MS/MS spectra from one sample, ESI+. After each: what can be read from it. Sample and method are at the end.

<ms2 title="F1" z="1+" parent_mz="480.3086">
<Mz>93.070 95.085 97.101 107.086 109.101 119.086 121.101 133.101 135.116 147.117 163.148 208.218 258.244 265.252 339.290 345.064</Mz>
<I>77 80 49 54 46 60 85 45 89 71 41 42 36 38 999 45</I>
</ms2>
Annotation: Level 3: LPE 18:1 | C23H46NO7P | [M+H]+. Retention time: 311 s.
Peak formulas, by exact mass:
- 93.070 = C7H9+
- 95.085 = C7H11+
- 97.101 = C7H13+
- 107.086 = C8H11+
- 109.101 = C8H13+
- 119.086 = C9H11+
- 121.101 = C9H13+
- 133.101 = C10H13+
- 135.116 = C10H15+
- 147.117 = C11H15+
- 163.148 = C12H19+
- 339.290 = C21H39O3+

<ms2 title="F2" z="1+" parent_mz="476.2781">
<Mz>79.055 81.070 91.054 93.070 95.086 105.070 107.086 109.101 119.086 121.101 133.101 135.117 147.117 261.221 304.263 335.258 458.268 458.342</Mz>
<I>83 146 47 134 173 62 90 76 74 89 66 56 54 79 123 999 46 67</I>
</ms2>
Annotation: LPE 18:3, C23H42NO7P, [M+H]+; lysophosphatidylethanolamine by its class-specific fragments. The chain is known only by its carbons and double bonds. Retention time: 291 s.
Peak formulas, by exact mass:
- 79.055 = C6H7+
- 81.070 = C6H9+
- 91.054 = C7H7+
- 93.070 = C7H9+
- 95.086 = C7H11+
- 105.070 = C8H9+
- 107.086 = C8H11+
- 109.101 = C8H13+
- 119.086 = C9H11+
- 121.101 = C9H13+
- 133.101 = C10H13+
- 135.117 = C10H15+
- 147.117 = C11H15+
- 261.221 = C18H29O+
- 304.263 = C20H34NO+
- 335.258 = C21H35O3+
- 458.268 = C23H41NO6P+

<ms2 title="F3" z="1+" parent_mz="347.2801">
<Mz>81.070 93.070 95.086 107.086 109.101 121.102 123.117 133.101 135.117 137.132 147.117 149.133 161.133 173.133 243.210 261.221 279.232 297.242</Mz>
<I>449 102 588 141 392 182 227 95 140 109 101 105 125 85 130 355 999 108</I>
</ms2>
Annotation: C19H39O5+; most likely C19H38O5 as [M+H]+. No structure assigned. Class: Fatty Acyls. (p = 1.00). Retention time: 262 s.
Peak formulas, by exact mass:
- 81.070 = C6H9+
- 93.070 = C7H9+
- 95.086 = C7H11+
- 107.086 = C8H11+
- 109.101 = C8H13+
- 121.102 = C9H13+
- 123.117 = C9H15+
- 133.101 = C10H13+
- 135.117 = C10H15+
- 137.132 = C10H17+
- 147.117 = C11H15+
- 149.133 = C11H17+
- 161.133 = C12H17+
- 173.133 = C13H17+
- 243.210 = C18H27+
- 261.221 = C18H29O+
- 279.232 = C18H31O2+
- 297.242 = C18H33O3+
Ranked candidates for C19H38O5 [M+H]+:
- methyl 9,10,18-trihydroxyoctadecanoate, COC(=O)CCCCCCCC(O)C(O)CCCCCCCCO 0.04
- 9,18-dihydroxy-10-methoxyoctadecanoic acid, COC(CCCCCCCCO)C(O)CCCCCCCC(=O)O 0.04
- 10,18-dihydroxy-9-methoxyoctadecanoic acid, COC(CCCCCCCC(=O)O)C(O)CCCCCCCCO 0.04
- something else 0.88

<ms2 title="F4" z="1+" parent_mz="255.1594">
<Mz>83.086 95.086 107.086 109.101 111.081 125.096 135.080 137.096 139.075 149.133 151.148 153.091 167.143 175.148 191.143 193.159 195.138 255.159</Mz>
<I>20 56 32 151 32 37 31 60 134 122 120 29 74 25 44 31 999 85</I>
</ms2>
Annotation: Composition C14H23O4+; not identified further. (p = 0.99). Retention time: 248 s.
Peak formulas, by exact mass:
- 95.086 = C7H11+
- 109.101 = C8H13+
- 137.096 = C9H13O+
- 139.075 = C8H11O2+
- 149.133 = C11H17+
- 151.148 = C11H19+
- 167.143 = C11H19O+
- 191.143 = C13H19O+
- 195.138 = C12H19O2+
- 255.159 = C14H23O4+ precursor

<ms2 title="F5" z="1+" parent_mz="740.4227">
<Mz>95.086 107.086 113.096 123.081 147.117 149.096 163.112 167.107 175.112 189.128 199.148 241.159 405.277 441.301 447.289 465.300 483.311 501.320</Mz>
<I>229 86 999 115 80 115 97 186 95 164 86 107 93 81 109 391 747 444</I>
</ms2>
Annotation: C38H62NO13+; most likely C38H58O13 as [M+NH4]+. No structure assigned. Class: Steroids and steroid derivatives. (p = 0.99). Retention time: 226 s.
Peak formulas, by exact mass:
- 95.086 = C7H11+
- 107.086 = C8H11+
- 113.096 = C7H13O+
- 123.081 = C8H11O+
- 147.117 = C11H15+
- 149.096 = C10H13O+
- 163.112 = C11H15O+
- 167.107 = C10H15O2+
- 175.112 = C12H15O+
- 189.128 = C13H17O+
- 199.148 = C15H19+
- 241.159 = C17H21O+
- 405.277 = C28H37O2+
- 441.301 = C28H41O4+
- 483.311 = C30H43O5+
- 501.320 = C30H45O6+
Ranked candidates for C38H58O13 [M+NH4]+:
- Arvenin II, CC(=O)OC(C)(C)CCC(=O)C(C)(O)C1C(O)CC2(C)C3CC=C4C(CC(OC5OC(CO)C(O)C(O)C5O)C(=O)C4(C)C)C3(C)C(=O)CC12C 0.26
- something else 0.74

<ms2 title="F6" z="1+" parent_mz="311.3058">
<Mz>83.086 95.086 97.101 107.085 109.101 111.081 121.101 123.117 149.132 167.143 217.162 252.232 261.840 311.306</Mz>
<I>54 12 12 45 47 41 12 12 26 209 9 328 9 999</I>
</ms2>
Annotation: Composition C19H39N2O+; not identified further. (p = 0.95). Retention time: 237 s.
Peak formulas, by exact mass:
- 83.086 = C6H11+
- 107.085 = C8H11+
- 109.101 = C8H13+
- 111.081 = C7H11O+
- 149.132 = C11H17+
- 167.143 = C11H19O+
- 252.232 = C16H30NO+
- 311.306 = C19H39N2O+ precursor

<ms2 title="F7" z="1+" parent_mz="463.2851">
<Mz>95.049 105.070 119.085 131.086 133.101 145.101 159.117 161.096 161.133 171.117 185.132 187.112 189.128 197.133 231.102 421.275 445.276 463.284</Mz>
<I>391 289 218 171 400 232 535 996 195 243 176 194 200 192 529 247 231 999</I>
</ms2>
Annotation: Composition C30H39O4+; not identified further. (p = 0.90). Retention time: 266 s.
Peak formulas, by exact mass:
- 95.049 = C6H7O+
- 105.070 = C8H9+
- 119.085 = C9H11+
- 131.086 = C10H11+
- 133.101 = C10H13+
- 145.101 = C11H13+
- 159.117 = C12H15+
- 161.096 = C11H13O+
- 161.133 = C12H17+
- 171.117 = C13H15+
- 185.132 = C14H17+
- 187.112 = C13H15O+
- 189.128 = C13H17O+
- 197.133 = C15H17+
- 231.102 = C14H15O3+
- 421.275 = C28H37O3+
- 445.276 = C30H37O3+
- 463.284 = C30H39O4+ precursor

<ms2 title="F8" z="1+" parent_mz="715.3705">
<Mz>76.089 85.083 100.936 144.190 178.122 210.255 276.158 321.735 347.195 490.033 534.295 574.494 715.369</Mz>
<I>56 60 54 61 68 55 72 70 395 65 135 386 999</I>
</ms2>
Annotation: No confident match or formula. Retention time: 292 s.

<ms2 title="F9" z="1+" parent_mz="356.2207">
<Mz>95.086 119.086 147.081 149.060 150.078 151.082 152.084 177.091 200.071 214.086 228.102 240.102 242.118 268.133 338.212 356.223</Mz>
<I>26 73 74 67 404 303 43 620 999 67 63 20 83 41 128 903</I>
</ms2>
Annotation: Composition C22H30NO3+; not identified further. Class: Pyridines and derivatives. (p = 1.00). Retention time: 321 s.
Peak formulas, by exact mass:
- 119.086 = C9H11+
- 147.081 = C10H11O+
- 149.060 = C9H9O2+
- 177.091 = C11H13O2+
- 200.071 = C12H10NO2+
- 214.086 = C13H12NO2+
- 228.102 = C14H14NO2+
- 242.118 = C15H16NO2+
- 268.133 = C17H18NO2+
- 338.212 = C22H28NO2+
- 356.223 = C22H30NO3+ precursor

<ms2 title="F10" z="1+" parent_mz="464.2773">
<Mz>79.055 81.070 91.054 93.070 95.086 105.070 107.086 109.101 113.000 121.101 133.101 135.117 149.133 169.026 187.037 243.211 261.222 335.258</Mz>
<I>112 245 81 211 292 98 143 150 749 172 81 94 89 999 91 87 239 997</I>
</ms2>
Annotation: C22H43NO7P+; most likely C22H39O7P as [M+NH4]+. No structure assigned. Class: Glycerophospholipids. (p = 0.98). Retention time: 303 s.
Peak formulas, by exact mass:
- 79.055 = C6H7+
- 81.070 = C6H9+
- 91.054 = C7H7+
- 93.070 = C7H9+
- 95.086 = C7H11+
- 105.070 = C8H9+
- 107.086 = C8H11+
- 109.101 = C8H13+
- 113.000 = CH6O4P+
- 121.101 = C9H13+
- 133.101 = C10H13+
- 135.117 = C10H15+
- 149.133 = C11H17+
- 169.026 = C4H10O5P+
- 187.037 = C4H12O6P+
- 243.211 = C18H27+
- 261.222 = C18H29O+
- 335.258 = C21H35O3+
Ranked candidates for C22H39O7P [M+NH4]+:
- CCC=CCC=CCC=CCCCCCCCC(=O)OCC(O)COP(=O)(O)OC (in silico) 0.16
- CCC=CCC=CCC=CCCCCCCCC(=O)OC(CO)COP(=O)(O)OC (in silico) 0.03
- something else 0.81

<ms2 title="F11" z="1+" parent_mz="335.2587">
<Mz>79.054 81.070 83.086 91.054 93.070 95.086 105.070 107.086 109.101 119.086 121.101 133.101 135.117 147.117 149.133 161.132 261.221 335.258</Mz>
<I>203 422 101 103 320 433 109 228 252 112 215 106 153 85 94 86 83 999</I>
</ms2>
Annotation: Composition C21H35O3+; not identified further. Possibly formed in the source. (p = 1.00). Retention time: 302 s.
Peak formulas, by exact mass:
- 79.054 = C6H7+
- 81.070 = C6H9+
- 83.086 = C6H11+
- 91.054 = C7H7+
- 93.070 = C7H9+
- 95.086 = C7H11+
- 105.070 = C8H9+
- 107.086 = C8H11+
- 109.101 = C8H13+
- 119.086 = C9H11+
- 121.101 = C9H13+
- 133.101 = C10H13+
- 135.117 = C10H15+
- 147.117 = C11H15+
- 149.133 = C11H17+
- 161.132 = C12H17+
- 261.221 = C18H29O+
- 335.258 = C21H35O3+ precursor

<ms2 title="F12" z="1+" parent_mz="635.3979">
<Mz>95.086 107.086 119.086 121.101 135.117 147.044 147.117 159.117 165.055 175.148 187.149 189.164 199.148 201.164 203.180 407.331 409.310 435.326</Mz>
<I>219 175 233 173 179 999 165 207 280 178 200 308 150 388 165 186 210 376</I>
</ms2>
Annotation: C39H55O7+; most likely C39H54O7 as [M+H]+. No structure assigned. (p = 0.99). Retention time: 312 s.
Peak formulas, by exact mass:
- 95.086 = C7H11+
- 107.086 = C8H11+
- 119.086 = C9H11+
- 121.101 = C9H13+
- 135.117 = C10H15+
- 147.044 = C9H7O2+
- 147.117 = C11H15+
- 159.117 = C12H15+
- 165.055 = C9H9O3+
- 175.148 = C13H19+
- 187.149 = C14H19+
- 189.164 = C14H21+
- 199.148 = C15H19+
- 201.164 = C15H21+
- 203.180 = C15H23+
- 407.331 = C29H43O+
- 409.310 = C28H41O2+
- 435.326 = C30H43O2+

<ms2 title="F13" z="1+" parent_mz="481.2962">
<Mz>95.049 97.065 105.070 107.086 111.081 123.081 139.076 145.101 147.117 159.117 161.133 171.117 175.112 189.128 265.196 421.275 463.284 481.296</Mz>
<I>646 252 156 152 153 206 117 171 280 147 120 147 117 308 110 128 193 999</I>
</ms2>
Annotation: Composition C30H41O5+; not identified further. Class: Steroids and steroid derivatives. (p = 1.00). Retention time: 264 s.
Peak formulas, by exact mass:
- 95.049 = C6H7O+
- 97.065 = C6H9O+
- 105.070 = C8H9+
- 107.086 = C8H11+
- 111.081 = C7H11O+
- 123.081 = C8H11O+
- 139.076 = C8H11O2+
- 145.101 = C11H13+
- 147.117 = C11H15+
- 159.117 = C12H15+
- 161.133 = C12H17+
- 171.117 = C13H15+
- 175.112 = C12H15O+
- 189.128 = C13H17O+
- 265.196 = C20H25+
- 421.275 = C28H37O3+
- 463.284 = C30H39O4+
- 481.296 = C30H41O5+ precursor

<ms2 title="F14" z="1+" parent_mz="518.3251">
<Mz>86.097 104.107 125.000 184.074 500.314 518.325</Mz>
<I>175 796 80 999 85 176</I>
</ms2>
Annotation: lysophosphatidylcholine; LPC 18:3; C26H48NO7P; [M+H]+. Retention time: 294 s.
Peak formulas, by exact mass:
- 86.097 = C5H12N+
- 104.107 = C5H14NO+
- 125.000 = C2H6O4P+
- 184.074 = C5H15NO4P+
- 500.314 = C26H47NO6P+
- 518.325 = C26H49NO7P+ precursor

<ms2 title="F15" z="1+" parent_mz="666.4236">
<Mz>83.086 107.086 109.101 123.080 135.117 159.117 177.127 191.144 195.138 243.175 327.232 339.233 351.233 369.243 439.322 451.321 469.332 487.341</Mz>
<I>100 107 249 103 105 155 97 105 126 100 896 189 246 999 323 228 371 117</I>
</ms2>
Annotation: C36H60NO10+; most likely C36H56O10 as [M+NH4]+. No structure assigned. (p = 0.92). Retention time: 230 s.
Peak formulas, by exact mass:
- 83.086 = C6H11+
- 107.086 = C8H11+
- 109.101 = C8H13+
- 123.080 = C8H11O+
- 135.117 = C10H15+
- 159.117 = C12H15+
- 177.127 = C12H17O+
- 191.144 = C13H19O+
- 195.138 = C12H19O2+
- 243.175 = C17H23O+
- 327.232 = C22H31O2+
- 339.233 = C23H31O2+
- 351.233 = C24H31O2+
- 369.243 = C24H33O3+
- 439.322 = C29H43O3+
- 469.332 = C30H45O4+
- 487.341 = C30H47O5+

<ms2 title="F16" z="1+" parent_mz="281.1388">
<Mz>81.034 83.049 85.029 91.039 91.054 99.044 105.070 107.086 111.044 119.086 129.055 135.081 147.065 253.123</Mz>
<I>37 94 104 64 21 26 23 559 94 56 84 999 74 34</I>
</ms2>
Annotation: Composition C15H21O5+; not identified further. (p = 0.99). Retention time: 290 s.
Peak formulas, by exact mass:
- 83.049 = C5H7O+
- 85.029 = C4H5O2+
- 91.039 = C3H7O3+
- 107.086 = C8H11+
- 111.044 = C6H7O2+
- 119.086 = C9H11+
- 129.055 = C6H9O3+
- 135.081 = C9H11O+
- 147.065 = C6H11O4+
Ranked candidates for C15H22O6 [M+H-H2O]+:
- Cc1ccc(C2OC(CO)C(O)C(C(O)CO)O2)cc1C 0.09
- Cc1ccc(C2OCC(O)C(C(O)C(O)CO)O2)c(C)c1 0.05
- something else 0.86

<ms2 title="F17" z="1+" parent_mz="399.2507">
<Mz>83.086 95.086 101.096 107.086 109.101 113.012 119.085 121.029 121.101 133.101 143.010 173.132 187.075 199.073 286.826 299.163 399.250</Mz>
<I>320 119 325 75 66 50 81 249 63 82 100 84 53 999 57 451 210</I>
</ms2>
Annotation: [M+H]+ of C18H39O7P: Tri(butoxyethyl)phosphate, CCCCOCCOP(=O)(OCCOCCCC)OCCOCCCC. Class: Organic phosphoric acids and derivatives. (p = 0.90). Retention time: 317 s.
Peak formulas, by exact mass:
- 83.086 = C6H11+
- 95.086 = C7H11+
- 101.096 = C6H13O+ from *CCOCCCC
- 107.086 = C8H11+
- 109.101 = C8H13+
- 119.085 = C9H11+
- 121.029 = C7H5O2+
- 121.101 = C9H13+
- 133.101 = C10H13+
- 143.010 = C2H8O5P+
- 173.132 = C13H17+
- 199.073 = C6H16O5P+
- 299.163 = C12H28O6P+ from *OP(=O)(OCCOCCCC)OCCOCCCC
- 399.250 = C18H40O7P+ precursor
Ranked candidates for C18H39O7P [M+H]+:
- Tri(butoxyethyl)phosphate, CCCCOCCOP(=O)(OCCOCCCC)OCCOCCCC 0.90
- something else 0.10

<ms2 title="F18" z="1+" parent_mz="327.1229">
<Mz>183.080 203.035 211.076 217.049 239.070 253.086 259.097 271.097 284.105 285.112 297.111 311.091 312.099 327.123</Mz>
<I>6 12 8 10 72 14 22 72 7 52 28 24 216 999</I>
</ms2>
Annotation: Composition C19H19O5+; not identified further. (p = 0.99). Retention time: 324 s.
Peak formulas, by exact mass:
- 203.035 = C11H7O4+
- 217.049 = C12H9O4+
- 239.070 = C15H11O3+
- 253.086 = C16H13O3+
- 259.097 = C15H15O4+
- 271.097 = C16H15O4+
- 285.112 = C17H17O4+
- 297.111 = C18H17O4+
- 311.091 = C18H15O5+
- 312.099 = C18H16O5+•
- 327.123 = C19H19O5+ precursor

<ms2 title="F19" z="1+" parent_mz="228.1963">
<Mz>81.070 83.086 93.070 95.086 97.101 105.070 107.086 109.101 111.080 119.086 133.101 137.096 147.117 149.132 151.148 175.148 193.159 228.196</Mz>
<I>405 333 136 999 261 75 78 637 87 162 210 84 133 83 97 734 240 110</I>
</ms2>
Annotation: Composition C13H26NO2+; not identified further. Class: Fatty Acyls. (p = 1.00). Retention time: 245 s.
Peak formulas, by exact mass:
- 81.070 = C6H9+
- 83.086 = C6H11+
- 93.070 = C7H9+
- 95.086 = C7H11+
- 97.101 = C7H13+
- 105.070 = C8H9+
- 107.086 = C8H11+
- 109.101 = C8H13+
- 111.080 = C7H11O+
- 119.086 = C9H11+
- 133.101 = C10H13+
- 147.117 = C11H15+
- 149.132 = C11H17+
- 151.148 = C11H19+
- 175.148 = C13H19+
- 193.159 = C13H21O+
- 228.196 = C13H26NO2+ precursor

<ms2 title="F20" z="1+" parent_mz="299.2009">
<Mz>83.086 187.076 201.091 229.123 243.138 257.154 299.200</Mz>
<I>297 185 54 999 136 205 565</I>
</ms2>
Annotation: Composition C20H27O2+; not identified further. (p = 1.00). Retention time: 304 s.
Peak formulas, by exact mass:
- 83.086 = C6H11+
- 187.076 = C12H11O2+
- 201.091 = C13H13O2+
- 229.123 = C15H17O2+
- 243.138 = C16H19O2+
- 257.154 = C17H21O2+
- 299.200 = C20H27O2+ precursor

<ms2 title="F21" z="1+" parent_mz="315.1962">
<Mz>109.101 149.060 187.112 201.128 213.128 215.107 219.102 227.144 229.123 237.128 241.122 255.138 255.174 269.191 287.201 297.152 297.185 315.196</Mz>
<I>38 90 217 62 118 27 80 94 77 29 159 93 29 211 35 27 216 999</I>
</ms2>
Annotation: Composition C20H27O3+; not identified further. Possibly formed in the source. (p = 1.00). Retention time: 307 s.
Peak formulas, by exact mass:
- 109.101 = C8H13+
- 149.060 = C9H9O2+
- 187.112 = C13H15O+
- 201.128 = C14H17O+
- 213.128 = C15H17O+
- 215.107 = C14H15O2+
- 219.102 = C13H15O3+
- 227.144 = C16H19O+
- 229.123 = C15H17O2+
- 237.128 = C17H17O+
- 241.122 = C16H17O2+
- 255.138 = C17H19O2+
- 255.174 = C18H23O+
- 269.191 = C19H25O+
- 287.201 = C19H27O2+
- 297.185 = C20H25O2+
- 315.196 = C20H27O3+ precursor

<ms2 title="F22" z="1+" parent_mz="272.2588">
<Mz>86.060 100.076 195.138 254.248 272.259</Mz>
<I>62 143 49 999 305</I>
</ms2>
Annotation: C16H34NO2+; most likely C16H33NO2 as [M+H]+. No structure assigned. (p = 0.80). Retention time: 272 s.
Peak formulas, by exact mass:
- 86.060 = C4H8NO+
- 100.076 = C5H10NO+
- 254.248 = C16H32NO+
- 272.259 = C16H34NO2+ precursor
Ranked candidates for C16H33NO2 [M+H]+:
- CCCCCCCCCCCCN1CCOC(O)C1 (in silico) 0.11
- something else 0.89

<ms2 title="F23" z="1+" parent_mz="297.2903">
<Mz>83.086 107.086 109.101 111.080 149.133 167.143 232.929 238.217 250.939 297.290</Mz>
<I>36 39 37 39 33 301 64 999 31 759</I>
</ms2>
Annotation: Composition C18H37N2O+; not identified further. (p = 1.00). Retention time: 228 s.
Peak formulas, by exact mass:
- 167.143 = C11H19O+
- 238.217 = C15H28NO+
- 297.290 = C18H37N2O+ precursor

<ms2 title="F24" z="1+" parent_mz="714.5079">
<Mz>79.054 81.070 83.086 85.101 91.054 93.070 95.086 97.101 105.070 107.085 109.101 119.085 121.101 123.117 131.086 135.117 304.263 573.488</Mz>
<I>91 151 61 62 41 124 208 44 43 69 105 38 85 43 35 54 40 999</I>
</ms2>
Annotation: Level 3: PE 34:3 | C39H72NO8P | [M+H]+. Retention time: 324 s.
Peak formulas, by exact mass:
- 79.054 = C6H7+
- 81.070 = C6H9+
- 83.086 = C6H11+
- 85.101 = C6H13+
- 91.054 = C7H7+
- 93.070 = C7H9+
- 95.086 = C7H11+
- 97.101 = C7H13+
- 105.070 = C8H9+
- 107.085 = C8H11+
- 109.101 = C8H13+
- 121.101 = C9H13+
- 123.117 = C9H15+
- 135.117 = C10H15+
- 573.488 = C37H65O4+

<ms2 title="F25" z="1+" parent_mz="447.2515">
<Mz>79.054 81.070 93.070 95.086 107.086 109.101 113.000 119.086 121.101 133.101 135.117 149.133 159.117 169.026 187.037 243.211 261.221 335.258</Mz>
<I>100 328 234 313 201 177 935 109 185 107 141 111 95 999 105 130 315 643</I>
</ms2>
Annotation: C22H40O7P+; most likely C22H39O7P as [M+H]+. No structure assigned. Class: Glycerophospholipids. (p = 0.98). Retention time: 302 s.
Peak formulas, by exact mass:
- 79.054 = C6H7+
- 81.070 = C6H9+
- 93.070 = C7H9+
- 95.086 = C7H11+
- 107.086 = C8H11+
- 109.101 = C8H13+
- 113.000 = CH6O4P+
- 119.086 = C9H11+
- 121.101 = C9H13+
- 133.101 = C10H13+
- 135.117 = C10H15+
- 149.133 = C11H17+
- 159.117 = C12H15+
- 169.026 = C4H10O5P+
- 187.037 = C4H12O6P+
- 243.211 = C18H27+
- 261.221 = C18H29O+
- 335.258 = C21H35O3+
Ranked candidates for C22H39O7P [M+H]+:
- CCC=CCC=CCC=CCCCCCCCC(=O)OCC(O)COP(=O)(O)OC (in silico) 0.11
- CCC=CCC=CCC=CCCCCCCCC(=O)OC(CO)COP(=O)(O)OC (in silico) 0.04
- something else 0.85

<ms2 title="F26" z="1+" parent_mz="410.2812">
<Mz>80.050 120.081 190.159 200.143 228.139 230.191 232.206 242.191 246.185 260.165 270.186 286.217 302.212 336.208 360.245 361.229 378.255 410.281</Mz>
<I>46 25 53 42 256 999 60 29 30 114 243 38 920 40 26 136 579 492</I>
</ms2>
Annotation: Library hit: Marineosin a; C25H35N3O2; [M+H]+; COC1CC(c2ccc[nH]2)=NC12OC(C)CC1CCCCCCCc3ccc([nH]3)C12. (Organoheterocyclic compounds / Oxanes). Retention time: 297 s.
Peak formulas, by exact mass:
- 80.050 = C5H6N+
- 120.081 = C8H10N+
- 190.159 = C13H20N+
- 200.143 = C14H18N+
- 228.139 = C15H18NO+
- 230.191 = C16H24N+
- 232.206 = C16H26N+
- 242.191 = C17H24N+
- 246.185 = C16H24NO+
- 260.165 = C16H22NO2+
- 270.186 = C18H24NO+
- 286.217 = C19H28NO+
- 302.212 = C19H28NO2+
- 336.208 = C21H26N3O+
- 360.245 = C24H30N3+
- 361.229 = C24H29N2O+
- 378.255 = C24H32N3O+
- 410.281 = C25H36N3O2+ precursor

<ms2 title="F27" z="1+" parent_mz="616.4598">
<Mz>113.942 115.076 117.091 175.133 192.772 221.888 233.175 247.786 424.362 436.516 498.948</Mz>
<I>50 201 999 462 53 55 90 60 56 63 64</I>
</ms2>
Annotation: [M+NH4]+ of C30H62O11: PPG (10), CC(O)COC(C)COC(C)COC(C)COC(C)COC(C)COC(C)COC(C)COC(C)COC(C)CO, or an isomer much like it. Class: Organooxygen compounds. (p = 0.91). Retention time: 267 s.
Peak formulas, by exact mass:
- 115.076 = C6H11O2+
- 117.091 = C6H13O2+
- 175.133 = C9H19O3+
- 233.175 = C12H25O4+
Ranked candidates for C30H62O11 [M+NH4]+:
- PPG (10), CC(O)COC(C)COC(C)COC(C)COC(C)COC(C)COC(C)COC(C)COC(C)COC(C)CO 0.46
- CC(O)COC(C)COC(C)COC(C)COC(C)COCC(C)OCC(C)OCC(C)OCC(C)OCC(C)O 0.10
- something else 0.44

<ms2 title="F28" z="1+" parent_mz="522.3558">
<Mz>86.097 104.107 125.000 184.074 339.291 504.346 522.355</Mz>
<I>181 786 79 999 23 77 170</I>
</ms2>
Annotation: [M+H]+ of LPC 18:1, C26H52NO7P (rule-based lipid annotation). Double-bond position and branching are not determined. Retention time: 312 s.
Peak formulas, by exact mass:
- 86.097 = C5H12N+
- 104.107 = C5H14NO+
- 125.000 = C2H6O4P+
- 184.074 = C5H15NO4P+
- 504.346 = C26H51NO6P+
- 522.355 = C26H53NO7P+ precursor

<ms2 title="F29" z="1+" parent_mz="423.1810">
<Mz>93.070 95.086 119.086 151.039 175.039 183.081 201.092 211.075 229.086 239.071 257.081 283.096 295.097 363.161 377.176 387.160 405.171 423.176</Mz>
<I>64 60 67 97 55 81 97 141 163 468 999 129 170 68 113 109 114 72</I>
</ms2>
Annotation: Composition C25H27O6+; not identified further. (p = 0.92). Retention time: 286 s.
Peak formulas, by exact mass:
- 93.070 = C7H9+
- 95.086 = C7H11+
- 119.086 = C9H11+
- 151.039 = C8H7O3+
- 175.039 = C10H7O3+
- 183.081 = C13H11O+
- 201.092 = C13H13O2+
- 211.075 = C14H11O2+
- 229.086 = C14H13O3+
- 239.071 = C15H11O3+
- 257.081 = C15H13O4+
- 283.096 = C17H15O4+
- 295.097 = C18H15O4+
- 363.161 = C23H23O4+
- 377.176 = C24H25O4+
- 387.160 = C25H23O4+
- 405.171 = C25H25O5+
- 423.176 = C25H27O6+ precursor

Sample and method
Source: Cucumis melo
Mass spectrometer: Q Exactive
Treatment: Pseudomonas 1606
Material: root
Study: bacterized plants
